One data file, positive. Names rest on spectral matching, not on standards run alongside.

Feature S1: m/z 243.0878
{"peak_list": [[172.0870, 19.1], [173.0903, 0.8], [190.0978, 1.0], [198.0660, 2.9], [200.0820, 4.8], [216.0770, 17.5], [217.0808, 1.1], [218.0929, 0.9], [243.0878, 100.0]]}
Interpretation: [M+H]+ of lumichrome (C12H10N4O2); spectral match. Cc1cc2nc3nc(O)nc(O)c3nc2cc1C. RT 3.2 min.
Annotated peaks: m/z 172.0870 C10H10N3+ (loss of C2HNO2); m/z 198.0660 C11H8N3O+ (loss of CH3NO); m/z 200.0820 C11H10N3O+ (loss of HNCO); m/z 216.0770 C11H10N3O2+ (loss of HCN); m/z 243.0878 C12H11N4O2+ (precursor)

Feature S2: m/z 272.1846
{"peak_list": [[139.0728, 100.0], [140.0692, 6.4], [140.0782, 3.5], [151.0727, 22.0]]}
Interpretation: Unassigned. RT 3.2 min.

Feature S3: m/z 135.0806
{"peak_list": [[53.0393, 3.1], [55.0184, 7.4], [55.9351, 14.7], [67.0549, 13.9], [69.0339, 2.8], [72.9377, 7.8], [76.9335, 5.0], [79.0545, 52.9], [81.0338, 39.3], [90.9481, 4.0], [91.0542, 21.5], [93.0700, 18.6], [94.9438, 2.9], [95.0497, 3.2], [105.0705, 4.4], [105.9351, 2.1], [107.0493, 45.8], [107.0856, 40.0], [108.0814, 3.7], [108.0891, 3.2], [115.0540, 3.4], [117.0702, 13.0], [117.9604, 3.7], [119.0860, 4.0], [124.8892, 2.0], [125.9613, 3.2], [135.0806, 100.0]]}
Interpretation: Ion formula C9H11O+; adduct and structure open. RT 3.2 min.
Structure candidates for C9H12O2 [M+H-H2O]+, most likely first: 3a-hydroxy-5,6,7,7a-tetrahydro-4H-inden-1-one, O=C1C=CC2(O)CCCCC12 (5%); 7-hydroxy-3a,4,5,6,7,7a-hexahydroinden-1-one, O=C1C=CC2CCCC(O)C12 (3%); 3-(cyclohexen-1-yl)prop-2-enoic acid, O=C(O)C=CC1=CCCCC1 (3%); none of these (89%)
Annotated peaks: m/z 53.0393 C4H5+ (loss of C5H6O); m/z 55.0184 C3H3O+ (loss of C6H8); m/z 67.0549 C5H7+ (loss of C4H4O); m/z 69.0339 C4H5O+ (loss of C5H6); m/z 79.0545 C6H7+ (loss of C3H4O); m/z 81.0338 C5H5O+ (loss of C4H6); m/z 91.0542 C7H7+ (loss of C2H4O); m/z 93.0700 C7H9+ (loss of C2H2O); m/z 95.0497 C6H7O+ (loss of C3H4); m/z 105.0705 C8H9+ (loss of CH2O); m/z 107.0493 C7H7O+ (loss of C2H4); m/z 107.0856 C8H11+ (loss of CO); m/z 117.0702 C9H9+ (loss of H2O); m/z 135.0806 C9H11O+ (precursor)

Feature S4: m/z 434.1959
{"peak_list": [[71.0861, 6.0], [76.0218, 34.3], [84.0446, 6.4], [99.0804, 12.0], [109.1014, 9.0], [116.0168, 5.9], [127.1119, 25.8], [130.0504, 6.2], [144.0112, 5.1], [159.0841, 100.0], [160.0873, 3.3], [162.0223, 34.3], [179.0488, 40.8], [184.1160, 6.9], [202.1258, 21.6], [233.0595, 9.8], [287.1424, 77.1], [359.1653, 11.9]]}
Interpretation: Ion C18H32N3O7S+, likely [M+H]+ of C18H31N3O7S; structure open. RT 3.2 min.
Structure candidates for C18H31N3O7S [M+H]+, most likely first: CCCCCC(=O)CCSCC(NC(=O)CCC(N)C(=O)O)C(=O)NCC(=O)O (in silico) (21%); none of these (79%)
Annotated peaks: m/z 71.0861 C5H11+; m/z 76.0218 C2H6NS+; m/z 84.0446 C4H6NO+; m/z 99.0804 C6H11O+; m/z 109.1014 C8H13+; m/z 116.0168 C4H6NOS+; m/z 127.1119 C8H15O+; m/z 130.0504 C5H8NO3+; m/z 144.0112 C5H6NO2S+; m/z 159.0841 C8H15OS+; m/z 162.0223 C5H8NO3S+; m/z 184.1160 C10H18NS+; m/z 202.1258 C10H20NOS+; m/z 287.1424 C13H23N2O3S+

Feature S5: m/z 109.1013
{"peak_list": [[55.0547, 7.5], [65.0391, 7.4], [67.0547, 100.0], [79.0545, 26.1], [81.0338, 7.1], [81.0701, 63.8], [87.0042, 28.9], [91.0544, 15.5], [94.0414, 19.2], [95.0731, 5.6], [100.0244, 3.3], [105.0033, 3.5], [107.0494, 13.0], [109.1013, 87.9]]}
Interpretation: Ion formula C8H13+; adduct and structure open. RT 3.3 min.
Annotated peaks: m/z 55.0547 C4H7+ (loss of C4H6); m/z 65.0391 C5H5+ (loss of C3H8); m/z 67.0547 C5H7+ (loss of C3H6); m/z 79.0545 C6H7+ (loss of C2H6); m/z 81.0701 C6H9+ (loss of C2H4); m/z 109.1013 C8H13+ (precursor)

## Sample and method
Sample origin: Mus musculus
Instrument: Q Exactive
Preparation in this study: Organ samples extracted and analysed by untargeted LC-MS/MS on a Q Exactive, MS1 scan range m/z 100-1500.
Sex: female
Material: thymus
Dataset: ABX 3D Mouse Plates 22-28
MassIVE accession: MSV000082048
